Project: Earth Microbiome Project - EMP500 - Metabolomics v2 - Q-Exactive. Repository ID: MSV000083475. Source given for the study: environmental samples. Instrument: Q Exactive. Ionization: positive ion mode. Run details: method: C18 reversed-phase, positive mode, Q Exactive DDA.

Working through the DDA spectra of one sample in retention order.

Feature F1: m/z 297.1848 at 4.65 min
93.0698 : 9 <C7H9+>, 105.0698 : 11 <C8H9+>, 119.0857 : 13 <C9H11+>, 131.0853 : 13, 145.1010 : 9, 155.0857 : 10 <C12H11+>, 157.1011 : 9 <C12H13+>, 169.1008 : 18 <C13H13+>, 181.1011 : 15 <C14H13+>, 183.1163 : 12 <C14H15+>
195.1165 : 14 <C15H15+>, 209.1323 : 9 <C16H17+>, 213.1268 : 11 <C15H17O+>, 237.1631 : 16 <C18H21+>, 251.1788 : 11 <C19H23+>, 261.1624 : 12, 279.1746 : 26 <C20H23O+>, 297.1846 : 100 <C20H25O2+ precursor>
Assignment: Ion formula C20H25O2+; adduct and structure open.

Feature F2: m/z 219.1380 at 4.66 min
67.0546 : 10 <C5H7+>, 79.0545 : 10 <C6H7+>, 81.0700 : 12 <C6H9+>, 91.0542 : 41 <C7H7+>, 93.0699 : 14 <C7H9+>, 105.0699 : 31 <C8H9+>, 117.0699 : 30 <C9H9+>, 119.0855 : 32 <C9H11+>, 131.0855 : 40, 141.0698 : 21 <C11H9+>
145.1011 : 19, 155.0856 : 10 <C12H11+>, 157.1012 : 34 <C12H13+>, 159.1168 : 67 <C12H15+>, 173.1324 : 25 <C13H17+>, 183.1166 : 34 <C14H15+>, 201.1273 : 35 <C14H17O+>, 219.1379 : 100 <C14H19O2+ precursor>
Assignment: Ion formula C14H19O2+; adduct and structure open.

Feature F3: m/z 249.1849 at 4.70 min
67.0546 : 14 <C5H7+>, 71.0495 : 13 <C4H7O+>, 79.0544 : 21 <C6H7+>, 81.0700 : 24 <C6H9+>, 93.0699 : 32 <C7H9+>, 95.0855 : 22 <C7H11+>, 107.0855 : 29 <C8H11+>, 109.1011 : 12 <C8H13+>, 119.0856 : 14 <C9H11+>, 121.1011 : 30
123.0804 : 12 <C8H11O+>, 133.1011 : 15, 135.1167 : 19 <C10H15+>, 147.1167 : 14 <C11H15+>, 163.1117 : 11 <C11H15O+>, 213.1637 : 10 <C16H21+>, 231.1743 : 18 <C16H23O+>, 249.1849 : 100 <C16H25O2+ precursor>
Assignment: Ion formula C16H25O2+; adduct and structure open.

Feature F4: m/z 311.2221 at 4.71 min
55.0547 : 19 <C4H7+>, 67.0546 : 41 <C5H7+>, 71.0858 : 47 <C5H11+>, 79.0544 : 20 <C6H7+>, 81.0702 : 40 <C6H9+>, 91.0543 : 21 <C7H7+>, 93.0699 : 34 <C7H9+>, 95.0492 : 19 <C6H7O+>, 95.0855 : 32 <C7H11+>, 99.0804 : 42 <C6H11O+>
107.0855 : 18 <C8H11+>, 109.1012 : 44 <C8H13+>, 111.0805 : 20 <C7H11O+>, 139.1119 : 65 <C9H15O+>, 151.1118 : 36 <C10H15O+>, 275.2012 : 24 <C18H27O2+>, 293.2107 : 100 <C18H29O3+>, 311.2211 : 48 <C18H31O4+ precursor>
Assignment: Ion formula C18H31O4+; adduct and structure open.

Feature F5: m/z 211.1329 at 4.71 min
55.0547 : 26 <C4H7+>, 67.0545 : 28 <C5H7+>, 79.0544 : 28 <C6H7+>, 81.0337 : 100 <C5H5O+>, 81.0701 : 32 <C6H9+>, 83.0493 : 40 <C5H7O+>, 83.0857 : 45 <C6H11+>, 91.0543 : 28 <C7H7+>, 95.0492 : 36 <C6H7O+>, 95.0857 : 20 <C7H11+>
105.0701 : 20 <C8H9+>, 119.0855 : 30 <C9H11+>, 133.1012 : 25, 147.1167 : 29 <C11H15+>, 157.1012 : 29 <C12H13+>, 169.1013 : 36, 175.1115 : 29 <C12H15O+>, 193.1222 : 54 <C12H17O2+>
Assignment: Ion formula C12H19O3+; adduct and structure open.

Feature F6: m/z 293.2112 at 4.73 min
79.0545 : 19 <C6H7+>, 81.0701 : 30 <C6H9+>, 93.0702 : 21 <C7H9+>, 95.0493 : 25 <C6H7O+>, 95.0855 : 29 <C7H11+>, 105.0698 : 20 <C8H9+>, 107.0854 : 45 <C8H11+>, 109.0649 : 23 <C7H9O+>, 119.0859 : 16 <C9H11+>, 121.1012 : 17
133.1013 : 25, 137.0958 : 16 <C9H13O+>, 145.1010 : 23, 149.0963 : 21 <C10H13O+>, 151.1116 : 45 <C10H15O+>, 163.1119 : 23 <C11H15O+>, 275.2006 : 100 <C18H27O2+>, 293.2099 : 96 <C18H29O3+ precursor>
Assignment: Ion formula C18H29O3+; adduct and structure open. Class: Fatty Acyls.

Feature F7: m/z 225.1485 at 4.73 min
55.0183 : 13 <C3H3O+>, 71.0494 : 33 <C4H7O+>, 81.0702 : 19 <C6H9+>, 91.0542 : 21 <C7H7+>, 95.0853 : 16 <C7H11+>, 97.0648 : 39 <C6H9O+>, 105.0697 : 19 <C8H9+>, 109.0647 : 43 <C7H9O+>, 119.0856 : 38 <C9H11+>, 123.0802 : 47 <C8H11O+>
133.1011 : 15, 137.0960 : 13 <C9H13O+>, 147.1169 : 17 <C11H15+>, 161.1325 : 45 <C12H17+>, 179.1430 : 72 <C12H19O+>, 189.1275 : 26 <C13H17O+>, 207.1377 : 100 <C13H19O2+>, 225.1486 : 26 <C13H21O3+ precursor>
Assignment: C13H21O3+; most likely C13H20O3 as [M+H]+. No structure assigned.

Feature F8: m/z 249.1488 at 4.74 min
67.0546 : 43 <C5H7+>, 71.0494 : 44 <C4H7O+>, 79.0544 : 70 <C6H7+>, 81.0700 : 68 <C6H9+>, 91.0542 : 36 <C7H7+>, 93.0699 : 100 <C7H9+>, 95.0855 : 66 <C7H11+>, 105.0699 : 39 <C8H9+>, 107.0855 : 84 <C8H11+>, 119.0855 : 50 <C9H11+>
121.1012 : 92, 133.1011 : 63, 135.1167 : 76 <C10H15+>, 147.1168 : 53 <C11H15+>, 163.1117 : 41 <C11H15O+>, 189.1636 : 40, 213.1636 : 45, 231.1744 : 64
Assignment: Ion formula C15H21O3+; adduct and structure open.

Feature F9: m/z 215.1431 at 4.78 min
117.0698 : 6 <C9H9+>, 119.0854 : 5 <C9H11+>, 129.0698 : 9 <C10H9+>, 131.0855 : 11, 133.1012 : 5, 141.0696 : 5 <C11H9+>, 145.1012 : 16, 155.0855 : 9 <C12H11+>, 157.1010 : 5 <C12H13+>, 159.0805 : 10 <C11H11O+>
159.1168 : 7 <C12H15+>, 169.1014 : 10 <C13H13+>, 171.1172 : 12 <C13H15+>, 173.0960 : 10 <C12H13O+>, 173.1324 : 5 <C13H17+>, 187.1478 : 6 <C14H19+>, 197.1323 : 22 <C15H17+>, 215.1431 : 100 <C15H19O+ precursor>
Assignment: Ion formula C15H19O+; adduct and structure open.

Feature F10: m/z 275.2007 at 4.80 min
67.0545 : 13 <C5H7+>, 79.0543 : 10 <C6H7+>, 81.0700 : 15 <C6H9+>, 91.0543 : 18 <C7H7+>, 93.0699 : 12 <C7H9+>, 95.0856 : 16 <C7H11+>, 105.0698 : 27 <C8H9+>, 107.0857 : 10 <C8H11+>, 109.0647 : 9 <C7H9O+>, 119.0856 : 23 <C9H11+>
131.0852 : 13, 133.1012 : 27, 145.1012 : 17, 147.1168 : 18 <C11H15+>, 159.1170 : 13 <C12H15+>, 173.1325 : 10 <C13H17+>, 215.1433 : 22 <C15H19O+>, 275.2005 : 100 <C18H27O2+ precursor>
Assignment: Ion formula C18H27O2+; adduct and structure open. Class: Fatty Acyls.

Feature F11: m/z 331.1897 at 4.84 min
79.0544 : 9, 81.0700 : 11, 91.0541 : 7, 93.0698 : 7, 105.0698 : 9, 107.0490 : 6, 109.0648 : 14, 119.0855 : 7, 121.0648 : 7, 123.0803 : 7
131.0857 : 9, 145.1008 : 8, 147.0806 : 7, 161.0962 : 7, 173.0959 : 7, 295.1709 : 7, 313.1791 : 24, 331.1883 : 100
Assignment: No confident match or formula.

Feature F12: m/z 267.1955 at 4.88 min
57.0704 : 20 <C4H9+>, 67.0546 : 31 <C5H7+>, 79.0544 : 20 <C6H7+>, 81.0701 : 41 <C6H9+>, 83.0856 : 21 <C6H11+>, 85.0649 : 19, 93.0699 : 28 <C7H9+>, 95.0855 : 42 <C7H11+>, 97.0648 : 35 <C6H9O+>, 107.0854 : 23 <C8H11+>
109.1012 : 24 <C8H13+>, 121.1011 : 22, 123.0803 : 35 <C8H11O+>, 133.1011 : 29, 137.0961 : 41 <C9H13O+>, 151.1117 : 38 <C10H15O+>, 249.1849 : 100 <C16H25O2+>, 267.1955 : 97 <C16H27O3+ precursor>
Assignment: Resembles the [M+H-2H2O]+ spectrum of FA 18:2;O3 (m/z 293.2111); the precursor differs by -C2H2. Ion formula C16H27O3+. Treat the relationship as a lead only.

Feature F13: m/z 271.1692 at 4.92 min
55.0547 : 3, 67.0546 : 4, 79.0544 : 4, 81.0700 : 4 <C6H9+>, 93.0699 : 3, 117.0698 : 6 <C9H9+>, 119.0855 : 5 <C9H11+>, 121.1011 : 4, 135.0804 : 11 <C9H11O+>, 145.1012 : 4
147.0804 : 4, 159.0805 : 100 <C11H11O+>, 173.0960 : 10 <C12H13O+>, 175.0755 : 3, 185.0960 : 6 <C13H13O+>, 199.1118 : 3, 253.1586 : 7 <C18H21O+>, 271.1693 : 26 <C18H23O2+ precursor>
Assignment: Ion formula C18H23O2+; adduct and structure open.

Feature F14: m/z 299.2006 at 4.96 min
91.0543 : 11 <C7H7+>, 95.0857 : 12 <C7H11+>, 117.0697 : 11 <C9H9+>, 119.0853 : 12 <C9H11+>, 129.0698 : 20 <C10H9+>, 131.0856 : 14, 133.1012 : 12, 143.0856 : 20 <C11H11+>, 145.1011 : 12, 157.1012 : 18 <C12H13+>
169.1014 : 14 <C13H13+>, 171.1167 : 18 <C13H15+>, 183.1167 : 16 <C14H15+>, 185.1321 : 13 <C14H17+>, 197.1322 : 12 <C15H17+>, 263.1795 : 11 <C20H23+>, 281.1900 : 20 <C20H25O+>, 299.2005 : 100 <C20H27O2+ precursor>
Assignment: Ion formula C20H27O2+; adduct and structure open.

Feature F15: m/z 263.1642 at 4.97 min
57.0339 : 8 <C3H5O+>, 71.0494 : 12 <C4H7O+>, 79.0544 : 9 <C6H7+>, 81.0701 : 11 <C6H9+>, 91.0542 : 8 <C7H7+>, 93.0700 : 16 <C7H9+>, 95.0853 : 9 <C7H11+>, 105.0700 : 10 <C8H9+>, 107.0857 : 11 <C8H11+>, 119.0858 : 9 <C9H11+>
121.1011 : 11, 147.1169 : 9 <C11H15+>, 149.0964 : 10 <C10H13O+>, 165.0911 : 41 <C10H13O2+>, 175.1121 : 8 <C12H15O+>, 217.1587 : 10 <C15H21O+>, 245.1536 : 20 <C16H21O2+>, 263.1638 : 100 <C16H23O3+ precursor>
Assignment: Ion formula C16H23O3+; adduct and structure open.

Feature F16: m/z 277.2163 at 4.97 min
67.0546 : 26 <C5H7+>, 79.0544 : 34 <C6H7+>, 81.0700 : 37 <C6H9+>, 91.0542 : 21 <C7H7+>, 93.0699 : 53 <C7H9+>, 95.0855 : 37 <C7H11+>, 105.0699 : 29 <C8H9+>, 107.0855 : 42 <C8H11+>, 109.1012 : 23 <C8H13+>, 119.0854 : 22 <C9H11+>
121.1011 : 39, 133.1012 : 50, 135.1167 : 39 <C10H15+>, 145.1011 : 17, 147.1168 : 44 <C11H15+>, 149.1322 : 22 <C11H17+>, 259.1696 : 28, 277.2160 : 100 <C18H29O2+ precursor>
Assignment: Ion formula C18H29O2+; adduct and structure open.

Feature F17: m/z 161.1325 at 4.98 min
55.0547 : 2, 67.0546 : 10 <C5H7+>, 69.0701 : 4 <C5H9+>, 79.0544 : 8 <C6H7+>, 81.0701 : 13 <C6H9+>, 91.0543 : 43 <C7H7+>, 93.0699 : 9 <C7H9+>, 95.0855 : 7 <C7H11+>, 105.0699 : 34 <C8H9+>, 107.0856 : 4 <C8H11+>
117.0698 : 15 <C9H9+>, 119.0855 : 70 <C9H11+>, 128.0620 : 2, 131.0858 : 2, 133.0649 : 2, 133.1011 : 26, 143.0855 : 5, 161.1325 : 100 <C12H17+ precursor>
Assignment: Ion formula C12H17+; adduct and structure open.

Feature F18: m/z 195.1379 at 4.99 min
67.0546 : 58 <C5H7+>, 79.0544 : 41 <C6H7+>, 81.0337 : 34 <C5H5O+>, 81.0700 : 100 <C6H9+>, 83.0492 : 23 <C5H7O+>, 91.0542 : 29 <C7H7+>, 93.0699 : 86 <C7H9+>, 95.0855 : 53 <C7H11+>, 107.0855 : 41 <C8H11+>, 121.0648 : 24 <C8H9O+>
131.0855 : 37, 133.1010 : 28, 135.0804 : 40 <C9H11O+>, 135.1167 : 60 <C10H15+>, 149.1325 : 31 <C11H17+>, 159.1168 : 32 <C12H15+>, 177.1273 : 31 <C12H17O+>, 195.1379 : 74 <C12H19O2+ precursor>
Assignment: Ion formula C12H19O2+; adduct and structure open.

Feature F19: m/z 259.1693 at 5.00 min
79.0545 : 10 <C6H7+>, 105.0699 : 12 <C8H9+>, 107.0494 : 14 <C7H7O+>, 107.0855 : 10 <C8H11+>, 117.0697 : 11 <C9H9+>, 123.0805 : 18 <C8H11O+>, 131.0857 : 20, 135.0805 : 13 <C9H11O+>, 143.0855 : 15 <C11H11+>, 145.1011 : 19
157.1013 : 19 <C12H13+>, 159.1168 : 12 <C12H15+>, 171.1167 : 14 <C13H15+>, 199.1480 : 22 <C15H19+>, 213.1636 : 10 <C16H21+>, 223.1478 : 14 <C17H19+>, 241.1589 : 23 <C17H21O+>, 259.1693 : 100 <C17H23O2+ precursor>
Assignment: Ion formula C17H23O2+; adduct and structure open.

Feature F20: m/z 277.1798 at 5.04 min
67.0545 : 4, 81.0700 : 14 <C6H9+>, 93.0698 : 4 <C7H9+>, 95.0855 : 5 <C7H11+>, 107.0855 : 4, 109.0648 : 6 <C7H9O+>, 111.0440 : 13 <C6H7O2+>, 121.1011 : 4, 133.1011 : 4, 135.1167 : 6 <C10H15+>
137.0596 : 100 <C8H9O2+>, 147.1168 : 6 <C11H15+>, 149.0960 : 4 <C10H13O+>, 161.0961 : 6 <C11H13O+>, 175.1117 : 5 <C12H15O+>, 203.1792 : 5 <C15H23+>, 231.1744 : 5 <C16H23O+>, 277.1797 : 6 <C17H25O3+ precursor>
Assignment: Ion formula C17H25O3+; adduct and structure open.

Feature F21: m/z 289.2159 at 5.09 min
55.0547 : 22 <C4H7+>, 67.0545 : 18 <C5H7+>, 79.0543 : 18 <C6H7+>, 81.0700 : 21 <C6H9+>, 83.0493 : 100 <C5H7O+>, 93.0699 : 24 <C7H9+>, 107.0855 : 18 <C8H11+>, 119.0855 : 23 <C9H11+>, 135.0804 : 34 <C9H11O+>, 147.0804 : 18 <C10H11O+>
159.0803 : 21 <C11H11O+>, 161.0960 : 21 <C11H13O+>, 163.0753 : 19 <C10H11O2+>, 173.0960 : 18 <C12H13O+>, 177.0909 : 18 <C11H13O2+>, 243.1743 : 18 <C17H23O+>, 271.1693 : 37, 289.2153 : 18 <C19H29O2+ precursor>
Assignment: Ion formula C19H29O2+; adduct and structure open.
Possible structures for C19H28O2 [M+H]+ (probability): 0.14 Trestolone, CC1CC2=CC(=O)CCC2C2CCC3(C)C(O)CCC3C12; 0.04 nonadeca-2,5,8,11-tetraene-4,10-dione, CC=CC(=O)C=CCC=CC(=O)C=CCCCCCCC; 0.04 Normethandrone, CC1(O)CCC2C3CCC4=CC(=O)CCC4C3CCC21C; 0.78 not listed

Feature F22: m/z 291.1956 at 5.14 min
67.0546 : 24 <C5H7+>, 79.0544 : 26 <C6H7+>, 81.0700 : 42 <C6H9+>, 91.0541 : 19 <C7H7+>, 93.0698 : 33 <C7H9+>, 95.0855 : 21 <C7H11+>, 107.0491 : 23 <C7H7O+>, 107.0856 : 22 <C8H11+>, 109.0648 : 31 <C7H9O+>, 117.0698 : 23 <C9H9+>
119.0855 : 34 <C9H11+>, 131.0854 : 24, 135.0804 : 54 <C9H11O+>, 145.1012 : 29, 147.0803 : 25 <C10H11O+>, 149.0961 : 20 <C10H13O+>, 273.1849 : 51 <C18H25O2+>, 291.1950 : 100 <C18H27O3+ precursor>
Assignment: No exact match. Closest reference: FA 18:2;O3 ([M+H-2H2O]+ 293.2111), shifted by -2.0157 (-H2). That gives C18H27O3+. The link is tentative.

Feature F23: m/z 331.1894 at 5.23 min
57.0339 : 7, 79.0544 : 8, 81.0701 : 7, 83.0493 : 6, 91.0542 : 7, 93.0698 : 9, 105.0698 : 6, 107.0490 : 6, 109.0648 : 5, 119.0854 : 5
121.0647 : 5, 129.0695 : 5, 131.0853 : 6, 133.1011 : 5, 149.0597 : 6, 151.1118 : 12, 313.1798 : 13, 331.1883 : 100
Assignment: Unknown.

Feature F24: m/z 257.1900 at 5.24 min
81.0699 : 11 <C6H9+>, 117.0697 : 18 <C9H9+>, 129.0698 : 16 <C10H9+>, 131.0855 : 31, 143.0858 : 21 <C11H11+>, 145.1010 : 43, 155.0855 : 14 <C12H11+>, 157.1011 : 31 <C12H13+>, 159.1166 : 39 <C12H15+>, 169.1009 : 14 <C13H13+>
171.1172 : 22 <C13H15+>, 173.1324 : 16 <C13H17+>, 183.1162 : 26 <C14H15+>, 185.1318 : 32 <C14H17+>, 197.1321 : 22 <C15H17+>, 239.1422 : 13, 239.1791 : 34 <C18H23+>, 257.1897 : 100 <C18H25O+ precursor>
Assignment: Ion formula C18H25O+; adduct and structure open.

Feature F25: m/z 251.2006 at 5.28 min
57.0703 : 71 <C4H9+>, 67.0545 : 76 <C5H7+>, 69.0702 : 30 <C5H9+>, 79.0544 : 37 <C6H7+>, 81.0700 : 100 <C6H9+>, 85.1012 : 60 <C6H13+>, 93.0699 : 54 <C7H9+>, 95.0855 : 91 <C7H11+>, 107.0856 : 38 <C8H11+>, 109.0647 : 34 <C7H9O+>
109.1012 : 63 <C8H13+>, 113.0961 : 56 <C7H13O+>, 121.1011 : 52, 127.1118 : 32 <C8H15O+>, 135.0806 : 27 <C9H11O+>, 149.0960 : 37 <C10H13O+>, 233.1897 : 31 <C16H25O+>, 251.2003 : 96 <C16H27O2+ precursor>
Assignment: Ion formula C16H27O2+; adduct and structure open. Class: Fatty Acyls.

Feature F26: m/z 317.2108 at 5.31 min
67.0545 : 29 <C5H7+>, 81.0701 : 33 <C6H9+>, 91.0542 : 25 <C7H7+>, 93.0699 : 27 <C7H9+>, 95.0854 : 23 <C7H11+>, 105.0699 : 23 <C8H9+>, 107.0856 : 20 <C8H11+>, 109.1010 : 21 <C8H13+>, 117.0696 : 26 <C9H9+>, 119.0855 : 36 <C9H11+>
131.0854 : 28, 133.1012 : 21, 143.0856 : 23 <C11H11+>, 145.1013 : 24, 187.1479 : 21 <C14H19+>, 189.1273 : 23 <C13H17O+>, 299.2002 : 63 <C20H27O2+>, 317.2107 : 100 <C20H29O3+ precursor>
Assignment: Ion formula C20H29O3+; adduct and structure open.

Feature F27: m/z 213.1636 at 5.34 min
81.0701 : 2 <C6H9+>, 91.0543 : 2 <C7H7+>, 95.0857 : 2 <C7H11+>, 105.0697 : 2 <C8H9+>, 117.0698 : 4 <C9H9+>, 119.0854 : 3 <C9H11+>, 129.0699 : 4 <C10H9+>, 131.0855 : 18, 133.1013 : 3, 143.0855 : 5 <C11H11+>
145.1011 : 8, 157.1011 : 10 <C12H13+>, 159.1168 : 3 <C12H15+>, 169.1012 : 3 <C13H13+>, 171.1168 : 22 <C13H15+>, 185.1324 : 6 <C14H17+>, 195.1162 : 2, 213.1637 : 100 <C16H21+ precursor>
Assignment: Ion formula C16H21+; adduct and structure open.

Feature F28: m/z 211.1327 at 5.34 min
55.0547 : 21 <C4H7+>, 67.0545 : 21 <C5H7+>, 79.0544 : 19 <C6H7+>, 81.0336 : 100 <C5H5O+>, 81.0700 : 33 <C6H9+>, 83.0492 : 34 <C5H7O+>, 83.0856 : 48 <C6H11+>, 91.0542 : 30 <C7H7+>, 95.0491 : 45 <C6H7O+>, 105.0699 : 23 <C8H9+>
119.0855 : 25 <C9H11+>, 133.1011 : 20, 147.1166 : 23 <C11H15+>, 157.1012 : 26 <C12H13+>, 169.1011 : 31, 175.1116 : 28 <C12H15O+>, 193.1221 : 54 <C12H17O2+>, 211.1319 : 19 <C12H19O3+ precursor>
Assignment: Ion formula C12H19O3+; adduct and structure open.
Possible structures for C12H18O3 [M+H]+ (probability): 0.29 2-furan-octanoic acid, O=C(O)CCCCCCCc1ccco1; 0.71 not listed

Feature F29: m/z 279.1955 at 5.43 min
67.0546 : 5 <C5H7+>, 69.0339 : 4 <C4H5O+>, 71.0495 : 7 <C4H7O+>, 81.0701 : 8 <C6H9+>, 93.0699 : 5 <C7H9+>, 95.0855 : 10 <C7H11+>, 105.0700 : 4, 107.0856 : 5 <C8H11+>, 109.1013 : 6 <C8H13+>, 119.0857 : 4 <C9H11+>
121.1013 : 4, 133.1013 : 3, 135.0804 : 4, 137.0961 : 100 <C9H13O+>, 149.0961 : 4 <C10H13O+>, 233.1901 : 4, 261.1855 : 11 <C17H25O2+>, 279.1959 : 52 <C17H27O3+ precursor>
Assignment: Ion formula C17H27O3+; adduct and structure open.
